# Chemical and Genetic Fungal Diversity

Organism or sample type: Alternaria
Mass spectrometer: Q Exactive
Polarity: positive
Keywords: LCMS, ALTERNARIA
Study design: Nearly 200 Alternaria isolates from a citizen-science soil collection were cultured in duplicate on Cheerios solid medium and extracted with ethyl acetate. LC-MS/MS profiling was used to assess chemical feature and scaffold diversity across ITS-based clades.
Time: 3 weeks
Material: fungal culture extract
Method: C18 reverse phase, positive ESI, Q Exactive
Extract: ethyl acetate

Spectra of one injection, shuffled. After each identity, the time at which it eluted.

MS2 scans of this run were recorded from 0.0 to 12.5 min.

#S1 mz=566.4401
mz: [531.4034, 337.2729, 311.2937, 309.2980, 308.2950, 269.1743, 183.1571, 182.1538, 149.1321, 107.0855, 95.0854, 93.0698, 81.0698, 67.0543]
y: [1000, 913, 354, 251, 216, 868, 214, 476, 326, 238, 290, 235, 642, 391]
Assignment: Ion formula C33H60NO6+; adduct and structure open. Observed at 9.2 min.
Peak assignments: 531.4034 C33H55O5+ (H2O + NH3 lost); 337.2729 C21H37O3+; 311.2937 C20H39O2+; 308.2950 C20H38NO+; 269.1743 C15H25O4+; 182.1538 C11H20NO+; 149.1321 C11H17+; 107.0855 C8H11+; 95.0854 C7H11+; 93.0698 C7H9+; 81.0698 C6H9+; 67.0543 C5H7+

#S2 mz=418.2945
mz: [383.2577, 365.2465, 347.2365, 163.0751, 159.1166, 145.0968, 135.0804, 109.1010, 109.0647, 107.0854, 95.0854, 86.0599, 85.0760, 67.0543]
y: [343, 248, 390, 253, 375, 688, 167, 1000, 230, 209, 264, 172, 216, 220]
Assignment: C25H40NO4+; most likely C25H36O4 as [M+NH4]+. No structure assigned. Observed at 6.9 min.
Peak assignments: 383.2577 C25H35O3+ (H2O + NH3 lost); 365.2465 C25H33O2+ (2 H2O + NH3 lost); 347.2365 C25H31O+ (H9NO3 lost); 163.0751 C10H11O2+; 159.1166 C12H15+; 135.0804 C9H11O+; 109.1010 C8H13+; 109.0647 C7H9O+; 107.0854 C8H11+; 95.0854 C7H11+; 67.0543 C5H7+
Ranked candidates for C25H36O4 [M+NH4]+: Ophiobolin A, CC(C)=CC1CC(C)C2(CCC3(C)CC4C(C(=O)CC4(C)O)C(C=O)=CCC32)O1 10%; something else 90%

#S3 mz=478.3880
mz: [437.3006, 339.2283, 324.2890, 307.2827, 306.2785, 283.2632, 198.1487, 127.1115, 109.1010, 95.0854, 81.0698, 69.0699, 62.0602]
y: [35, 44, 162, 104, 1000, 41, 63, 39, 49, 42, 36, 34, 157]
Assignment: Ion formula C29H52NO4+; adduct and structure open. Observed at 8.5 min.
Peak assignments: 324.2890 C20H38NO2+ (C9H14O2 lost); 306.2785 C20H36NO+ (C9H16O3 lost); 283.2632 C18H35O2+ (C11H17NO2 lost); 198.1487 C11H20NO2+; 109.1010 C8H13+; 95.0854 C7H11+; 62.0602 C2H8NO+

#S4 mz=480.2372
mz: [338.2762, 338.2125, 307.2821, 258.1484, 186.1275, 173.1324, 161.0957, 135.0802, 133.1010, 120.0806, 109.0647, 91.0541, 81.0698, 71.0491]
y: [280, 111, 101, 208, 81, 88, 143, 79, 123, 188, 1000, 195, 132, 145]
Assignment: Ion formula C28H34NO6+; adduct and structure open. Observed at 6.1 min.
Peak assignments: 258.1484 C16H20NO2+; 186.1275 C13H16N+; 173.1324 C13H17+; 161.0957 C11H13O+; 135.0802 C9H11O+; 133.1010 C10H13+; 120.0806 C8H10N+; 109.0647 C7H9O+; 91.0541 C7H7+; 81.0698 C6H9+; 71.0491 C4H7O+
Ranked candidates: CC1CC=CC2C3OC3(C)C(C)C3C(Cc4ccccc4)NC(=O)C23OC(=O)OCCC(C)(O)C1=O as [M+H-H2O]+ 10%; CC1C=COC(=O)OC23C(O)=NC(Cc4ccccc4)C2C(C)C2(C)OC2C3C=CCC(C)C1=O as [M+H]+ 7%; something else 83%

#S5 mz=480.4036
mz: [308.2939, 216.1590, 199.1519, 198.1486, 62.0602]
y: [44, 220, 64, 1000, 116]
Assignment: Tentative composition C29H54NO4+. Observed at 8.9 min.
Peak assignments: 308.2939 C20H38NO+ (C9H16O3 lost); 216.1590 C11H22NO3+; 198.1486 C11H20NO2+; 62.0602 C2H8NO+

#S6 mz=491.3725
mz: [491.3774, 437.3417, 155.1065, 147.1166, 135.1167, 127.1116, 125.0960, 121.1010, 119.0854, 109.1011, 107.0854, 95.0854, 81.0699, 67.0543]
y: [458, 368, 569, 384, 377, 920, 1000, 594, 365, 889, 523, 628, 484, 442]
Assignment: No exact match. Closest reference: Panaxatriol, CC1(C)CCCC(C)(C2CCC3(C)C2C(O)CC2C4(C)CCC(O)C(C)(C)C4C(O)CC23C)O1 ([M+H-H2O]+ 459.3833), shifted by +31.9898 (+O2). Ion formula C30H51O5+. The link is tentative. Observed at 7.1 min.
Peak assignments: 491.3774 precursor; 437.3417 C30H45O2+ (3 H2O lost); 155.1065 C9H15O2+; 147.1166 C11H15+; 135.1167 C10H15+; 127.1116 C8H15O+; 121.1010 C9H13+; 119.0854 C9H11+; 109.1011 C8H13+; 107.0854 C8H11+; 95.0854 C7H11+; 81.0699 C6H9+; 67.0543 C5H7+

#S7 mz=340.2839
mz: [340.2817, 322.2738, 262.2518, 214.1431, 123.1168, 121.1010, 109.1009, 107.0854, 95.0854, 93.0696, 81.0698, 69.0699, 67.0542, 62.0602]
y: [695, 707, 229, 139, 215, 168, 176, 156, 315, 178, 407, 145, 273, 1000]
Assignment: Level 3: related to NAE 18:2, with +O (+15.9949 Da). That gives C20H37NO3 ([M+H]+). The scaffold is a hypothesis. Observed at 6.3 min.
Peak assignments: 340.2817 precursor; 322.2738 C20H36NO2+ (H2O lost); 123.1168 C9H15+; 121.1010 C9H13+; 109.1009 C8H13+; 107.0854 C8H11+; 95.0854 C7H11+; 93.0696 C7H9+; 81.0698 C6H9+; 69.0699 C5H9+; 67.0542 C5H7+; 62.0602 C2H8NO+

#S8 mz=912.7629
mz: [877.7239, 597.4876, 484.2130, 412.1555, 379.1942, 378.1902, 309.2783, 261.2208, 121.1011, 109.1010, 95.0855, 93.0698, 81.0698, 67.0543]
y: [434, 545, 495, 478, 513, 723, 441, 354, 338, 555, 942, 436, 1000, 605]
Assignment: Ion formula C57H102NO7+; adduct and structure open. Observed at 10.2 min.
Peak assignments: 877.7239 C57H97O6+ (H2O + NH3 lost); 597.4876 C39H65O4+; 378.1902 C20H28NO6+; 309.2783 C20H37O2+; 261.2208 C18H29O+; 121.1011 C9H13+; 109.1010 C8H13+; 95.0855 C7H11+; 93.0698 C7H9+; 81.0698 C6H9+; 67.0543 C5H7+

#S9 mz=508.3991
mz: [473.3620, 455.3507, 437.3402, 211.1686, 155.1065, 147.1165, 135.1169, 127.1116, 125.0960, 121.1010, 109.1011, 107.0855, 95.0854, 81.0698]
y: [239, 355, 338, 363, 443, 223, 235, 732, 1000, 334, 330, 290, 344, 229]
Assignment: Ion formula C30H54NO5+; adduct and structure open. Observed at 7.1 min.
Peak assignments: 473.3620 C30H49O4+ (H2O + NH3 lost); 455.3507 C30H47O3+ (2 H2O + NH3 lost); 437.3402 C30H45O2+ (H9NO3 lost); 211.1686 C13H23O2+; 155.1065 C9H15O2+; 147.1165 C11H15+; 135.1169 C10H15+; 127.1116 C8H15O+; 125.0960 C8H13O+; 121.1010 C9H13+; 109.1011 C8H13+; 107.0855 C8H11+; 95.0854 C7H11+; 81.0698 C6H9+

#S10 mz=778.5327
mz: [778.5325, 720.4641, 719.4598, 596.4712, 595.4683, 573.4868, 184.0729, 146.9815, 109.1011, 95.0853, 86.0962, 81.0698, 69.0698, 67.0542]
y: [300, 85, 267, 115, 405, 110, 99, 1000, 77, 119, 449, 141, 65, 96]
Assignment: [M+Na]+ of PC 34:3, C42H78NO8P. Observed at 9.1 min.
Peak assignments: 778.5325 precursor; 719.4598 C39H69NaO8P+ (C3H9N lost); 573.4868 C37H65O4+; 146.9815 C2H5NaO4P+; 109.1011 C8H13+; 95.0853 C7H11+; 86.0962 C5H12N+; 81.0698 C6H9+; 69.0698 C5H9+; 67.0542 C5H7+

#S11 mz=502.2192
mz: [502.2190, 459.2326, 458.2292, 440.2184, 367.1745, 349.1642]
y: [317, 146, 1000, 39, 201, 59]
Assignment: C28H33NNaO6+; most likely C28H33NO6 as [M+Na]+. No structure assigned. Likely class: Isoindoles and derivatives. Observed at 6.1 min.
Peak assignments: 502.2190 precursor; 458.2292 C27H33NNaO4+ (CO2 lost); 367.1745 C20H26NNaO4+•; 349.1642 C19H25O6+ (C9H8NNa lost)
Ranked candidates for C28H33NO6 [M+Na]+: CC1C=COC(=O)OC23C(O)=NC(Cc4ccccc4)C2C(C)C2(C)OC2C3C=CCC(C)C1=O 9%; CC1=C(C)C2C(Cc3ccccc3)NC(=O)C23OC(=O)OC=CC(C)C(=O)C(C)CC=CC3C1O (in silico) 3%; something else 88%

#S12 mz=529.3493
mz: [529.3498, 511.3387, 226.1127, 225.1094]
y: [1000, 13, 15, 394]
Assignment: C30H50NaO6+; most likely C30H50O6 as [M+Na]+. No structure assigned. Observed at 6.3 min.
Peak assignments: 529.3498 precursor; 225.1094 C10H18NaO4+

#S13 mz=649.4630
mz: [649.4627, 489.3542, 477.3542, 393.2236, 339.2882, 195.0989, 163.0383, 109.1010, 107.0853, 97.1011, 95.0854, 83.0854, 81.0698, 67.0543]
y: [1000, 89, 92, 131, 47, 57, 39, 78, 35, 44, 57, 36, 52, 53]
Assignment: C36H66NaO8+; most likely C36H66O8 as [M+Na]+. No structure assigned. Observed at 9.6 min.
Peak assignments: 649.4627 precursor; 489.3542 C28H50NaO5+ (C8H16O3 lost); 477.3542 C27H50NaO5+ (C9H16O3 lost); 393.2236 C20H34NaO6+; 339.2882 C21H39O3+; 195.0989 C9H16NaO3+; 163.0383 C9H7O3+; 109.1010 C8H13+; 107.0853 C8H11+; 97.1011 C7H13+; 95.0854 C7H11+; 83.0854 C6H11+; 81.0698 C6H9+; 67.0543 C5H7+

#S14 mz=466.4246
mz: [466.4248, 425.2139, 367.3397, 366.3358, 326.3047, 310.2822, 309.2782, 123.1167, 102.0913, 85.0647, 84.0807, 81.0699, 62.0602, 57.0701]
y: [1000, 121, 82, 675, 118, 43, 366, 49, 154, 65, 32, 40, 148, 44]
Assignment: C29H56NO3+; most likely C29H55NO3 as [M+H]+. No structure assigned. Observed at 7.5 min.
Peak assignments: 466.4248 precursor; 366.3358 C23H44NO2+ (C6H12O lost); 326.3047 C20H40NO2+ (C9H16O lost); 309.2782 C20H37O2+ (C9H19NO lost); 123.1167 C9H15+; 102.0913 C5H12NO+; 85.0647 C5H9O+; 84.0807 C5H10N+; 81.0699 C6H9+; 62.0602 C2H8NO+; 57.0701 C4H9+
Ranked candidates for C29H55NO3 [M+H]+: CCCCCCCCC=CCCCCCCCC(=O)OCCN1C(C)(C)CC(O)CC1(C)C (in silico) 18%; something else 82%

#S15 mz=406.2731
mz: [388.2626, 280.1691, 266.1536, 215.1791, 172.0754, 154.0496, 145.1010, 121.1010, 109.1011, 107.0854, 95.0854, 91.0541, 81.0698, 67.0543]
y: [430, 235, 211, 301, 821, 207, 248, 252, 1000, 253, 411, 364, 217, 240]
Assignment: Level 4: C27H36NO2+. Observed at 7.4 min.
Peak assignments: 388.2626 C27H34NO+ (H2O lost); 280.1691 C19H22NO+ (C8H14O lost); 266.1536 C18H20NO+ (C9H16O lost); 215.1791 C16H23+ (C11H13NO2 lost); 172.0754 C11H10NO+; 145.1010 C11H13+; 121.1010 C9H13+; 109.1011 C8H13+; 107.0854 C8H11+; 95.0854 C7H11+; 91.0541 C7H7+; 81.0698 C6H9+; 67.0543 C5H7+

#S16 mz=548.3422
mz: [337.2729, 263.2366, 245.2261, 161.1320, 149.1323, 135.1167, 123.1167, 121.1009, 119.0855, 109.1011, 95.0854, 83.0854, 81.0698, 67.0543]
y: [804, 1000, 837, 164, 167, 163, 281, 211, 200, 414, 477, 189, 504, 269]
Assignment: C27H50NO10+; most likely C27H46O10 as [M+NH4]+. No structure assigned. Likely class: Fatty Acyls. Observed at 6.5 min.
Peak assignments: 337.2729 C21H37O3+; 263.2366 C18H31O+; 245.2261 C18H29+; 161.1320 C12H17+; 149.1323 C11H17+; 135.1167 C10H15+; 123.1167 C9H15+; 121.1009 C9H13+; 119.0855 C9H11+; 109.1011 C8H13+; 95.0854 C7H11+; 83.0854 C6H11+; 81.0698 C6H9+; 67.0543 C5H7+

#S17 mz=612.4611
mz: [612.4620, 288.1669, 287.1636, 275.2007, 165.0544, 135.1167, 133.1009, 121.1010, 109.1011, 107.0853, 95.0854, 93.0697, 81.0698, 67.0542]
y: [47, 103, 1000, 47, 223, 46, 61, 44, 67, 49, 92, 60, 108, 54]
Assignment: Tentative composition C38H62NO5+. Observed at 9.8 min.
Peak assignments: 612.4620 precursor; 287.1636 C18H23O3+; 275.2007 C18H27O2+; 165.0544 C9H9O3+; 135.1167 C10H15+; 133.1009 C10H13+; 121.1010 C9H13+; 109.1011 C8H13+; 107.0853 C8H11+; 95.0854 C7H11+; 93.0697 C7H9+; 81.0698 C6H9+; 67.0542 C5H7+

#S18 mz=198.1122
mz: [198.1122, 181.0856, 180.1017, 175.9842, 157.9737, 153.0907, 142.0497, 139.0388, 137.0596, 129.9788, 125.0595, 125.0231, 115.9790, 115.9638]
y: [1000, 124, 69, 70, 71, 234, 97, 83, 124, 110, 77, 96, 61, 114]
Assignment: Ion formula C10H16NO3+; adduct and structure open. Observed at 12.4 min.
Peak assignments: 198.1122 precursor; 181.0856 C10H13O3+ (NH3 lost); 180.1017 C10H14NO2+ (H2O lost); 153.0907 C9H13O2+ (CH3NO lost); 142.0497 C6H8NO3+ (C4H8 lost); 139.0388 C7H7O3+ (C3H9N lost); 137.0596 C8H9O2+ (C2H7NO lost); 125.0595 C7H9O2+ (C3H7NO lost); 125.0231 C6H5O3+ (C4H11N lost)

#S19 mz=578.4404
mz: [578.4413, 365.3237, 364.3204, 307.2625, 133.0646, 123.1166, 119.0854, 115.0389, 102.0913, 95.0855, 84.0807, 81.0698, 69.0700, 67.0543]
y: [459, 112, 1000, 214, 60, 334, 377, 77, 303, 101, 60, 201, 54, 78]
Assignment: Tentative composition C34H60NO6+. Observed at 7.7 min.
Peak assignments: 578.4413 precursor; 364.3204 C23H42NO2+; 307.2625 C20H35O2+; 133.0646 C9H9O+; 123.1166 C9H15+; 119.0854 C9H11+; 115.0389 C5H7O3+; 102.0913 C5H12NO+; 95.0855 C7H11+; 84.0807 C5H10N+; 81.0698 C6H9+; 69.0700 C5H9+; 67.0543 C5H7+

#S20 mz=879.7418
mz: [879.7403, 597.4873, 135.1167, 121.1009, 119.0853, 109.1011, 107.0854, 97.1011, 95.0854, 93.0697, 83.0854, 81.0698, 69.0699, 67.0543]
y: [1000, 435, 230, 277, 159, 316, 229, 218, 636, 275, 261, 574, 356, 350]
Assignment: C57H99O6+; most likely C57H98O6 as [M+H]+. No structure assigned. Likely class: Glycerolipids. Observed at 11.1 min.
Peak assignments: 879.7403 precursor; 597.4873 C39H65O4+; 135.1167 C10H15+; 121.1009 C9H13+; 119.0853 C9H11+; 109.1011 C8H13+; 107.0854 C8H11+; 97.1011 C7H13+; 95.0854 C7H11+; 93.0697 C7H9+; 83.0854 C6H11+; 81.0698 C6H9+; 69.0699 C5H9+; 67.0543 C5H7+

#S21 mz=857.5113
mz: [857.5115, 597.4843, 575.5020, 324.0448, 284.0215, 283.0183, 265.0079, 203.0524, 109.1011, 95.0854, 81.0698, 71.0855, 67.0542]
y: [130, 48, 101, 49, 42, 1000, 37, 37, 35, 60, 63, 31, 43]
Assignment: C43H79NaO13P+; most likely C43H79O13P as [M+Na]+. No structure assigned. Likely class: Glycerophospholipids. Observed at 12.1 min.
Peak assignments: 857.5115 precursor; 283.0183 C6H13NaO9P+; 95.0854 C7H11+; 81.0698 C6H9+; 67.0542 C5H7+

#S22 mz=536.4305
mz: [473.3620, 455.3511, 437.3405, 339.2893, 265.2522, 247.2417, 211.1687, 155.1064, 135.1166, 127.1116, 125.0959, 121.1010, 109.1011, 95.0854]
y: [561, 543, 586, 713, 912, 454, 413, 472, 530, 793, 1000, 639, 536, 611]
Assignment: Tentative composition C32H58NO5+. Observed at 7.1 min.
Peak assignments: 473.3620 C30H49O4+ (C2H9NO lost); 455.3511 C30H47O3+ (C2H11NO2 lost); 437.3405 C30H45O2+ (C2H13NO3 lost); 339.2893 C21H39O3+ (C11H19NO2 lost); 265.2522 C18H33O+; 247.2417 C18H31+; 211.1687 C13H23O2+; 155.1064 C9H15O2+; 135.1166 C10H15+; 127.1116 C8H15O+; 125.0959 C8H13O+; 121.1010 C9H13+; 109.1011 C8H13+; 95.0854 C7H11+

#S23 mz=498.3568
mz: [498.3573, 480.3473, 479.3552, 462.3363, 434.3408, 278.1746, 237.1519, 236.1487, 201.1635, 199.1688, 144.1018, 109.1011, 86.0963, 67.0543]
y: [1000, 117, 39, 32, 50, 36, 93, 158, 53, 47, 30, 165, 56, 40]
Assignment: Ion formula C31H48NO4+; adduct and structure open. Observed at 6.2 min.
Peak assignments: 498.3573 precursor; 480.3473 C31H46NO3+ (H2O lost); 462.3363 C31H44NO2+ (2 H2O lost); 434.3408 C30H44NO+ (CH2O2 + H2O lost); 278.1746 C16H24NO3+; 201.1635 C15H21+; 199.1688 C12H23O2+; 144.1018 C7H14NO2+; 109.1011 C8H13+; 86.0963 C5H12N+; 67.0543 C5H7+

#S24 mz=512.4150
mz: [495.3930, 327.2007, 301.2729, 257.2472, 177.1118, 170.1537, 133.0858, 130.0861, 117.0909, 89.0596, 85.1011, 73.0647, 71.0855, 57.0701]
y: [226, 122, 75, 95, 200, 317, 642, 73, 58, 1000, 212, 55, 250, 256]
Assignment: Ion formula C26H58NO8+; adduct and structure open. Likely class: Organooxygen compounds. Observed at 7.3 min.
Peak assignments: 327.2007 C14H31O8+ (C12H27N lost); 257.2472 C16H33O2+; 177.1118 C8H17O4+; 170.1537 C10H20NO+; 133.0858 C6H13O3+; 117.0909 C6H13O2+; 89.0596 C4H9O2+; 85.1011 C6H13+; 73.0647 C4H9O+; 71.0855 C5H11+; 57.0701 C4H9+

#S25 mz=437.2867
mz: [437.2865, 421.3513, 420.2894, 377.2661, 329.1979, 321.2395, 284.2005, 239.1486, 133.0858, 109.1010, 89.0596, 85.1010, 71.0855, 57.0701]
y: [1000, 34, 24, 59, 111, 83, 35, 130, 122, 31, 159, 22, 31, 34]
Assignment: C23H42NaO6+; most likely C23H42O6 as [M+Na]+. No structure assigned. Observed at 7.6 min.
Peak assignments: 437.2865 precursor; 377.2661 C21H38NaO4+ (C2H4O2 lost); 321.2395 C18H34NaO3+ (C5H8O3 lost); 239.1486 C10H23O6+ (C13H19Na lost); 109.1010 C8H13+; 85.1010 C6H13+; 71.0855 C5H11+; 57.0701 C4H9+

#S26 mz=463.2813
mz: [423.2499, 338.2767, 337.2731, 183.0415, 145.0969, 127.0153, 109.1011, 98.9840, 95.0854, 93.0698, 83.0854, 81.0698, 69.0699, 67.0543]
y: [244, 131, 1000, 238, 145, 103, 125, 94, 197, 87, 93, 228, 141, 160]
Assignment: C23H44O7P+; most likely C23H43O7P as [M+H]+. No structure assigned. Likely class: Glycerophospholipids. Observed at 6.8 min.
Peak assignments: 423.2499 C20H40O7P+ (C3H4 lost); 337.2731 C21H37O3+ (C2H7O4P lost); 183.0415 C5H12O5P+; 127.0153 C2H8O4P+; 109.1011 C8H13+; 98.9840 H4O4P+; 95.0854 C7H11+; 93.0698 C7H9+; 83.0854 C6H11+; 81.0698 C6H9+; 69.0699 C5H9+; 67.0543 C5H7+
Ranked candidates for C23H43O7P [M+H]+: CCCCCC=CCC=CCCCCCCCC(=O)OCC(O)COP(=O)(O)OCC 50%; CCCCCC=CCC=CCCCCCCCC(=O)OC(CO)COP(=O)(O)OCC (in silico) 3%; something else 47%

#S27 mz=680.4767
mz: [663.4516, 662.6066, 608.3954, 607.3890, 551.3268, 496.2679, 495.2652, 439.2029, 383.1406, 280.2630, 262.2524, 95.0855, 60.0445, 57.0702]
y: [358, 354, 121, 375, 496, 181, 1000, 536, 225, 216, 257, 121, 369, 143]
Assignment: Ion formula C42H67NO4P+; adduct and structure open. Likely class: Organic phosphoric acids and derivatives. Observed at 11.7 min.
Peak assignments: 663.4516 C42H64O4P+ (NH3 lost); 607.3890 C38H56O4P+ (C4H11N lost); 551.3268 C34H48O4P+ (C8H19N lost); 495.2652 C30H40O4P+ (C12H27N lost); 439.2029 C26H32O4P+; 383.1406 C22H24O4P+; 280.2630 C18H34NO+; 262.2524 C18H32N+; 95.0855 C7H11+; 57.0702 C4H9+

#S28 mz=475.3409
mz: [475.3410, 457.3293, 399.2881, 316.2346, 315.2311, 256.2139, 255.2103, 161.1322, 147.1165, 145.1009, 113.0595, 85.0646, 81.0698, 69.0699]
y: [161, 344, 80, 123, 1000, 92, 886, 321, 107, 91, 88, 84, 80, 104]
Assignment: Ion formula C29H47O5+; adduct and structure open. Observed at 8.4 min.
Peak assignments: 475.3410 precursor; 457.3293 C29H45O4+ (H2O lost); 399.2881 C26H39O3+ (C3H8O2 lost); 315.2311 C21H31O2+ (C8H16O3 lost); 255.2103 C19H27+; 161.1322 C12H17+; 147.1165 C11H15+; 145.1009 C11H13+; 113.0595 C6H9O2+; 85.0646 C5H9O+; 81.0698 C6H9+; 69.0699 C5H9+
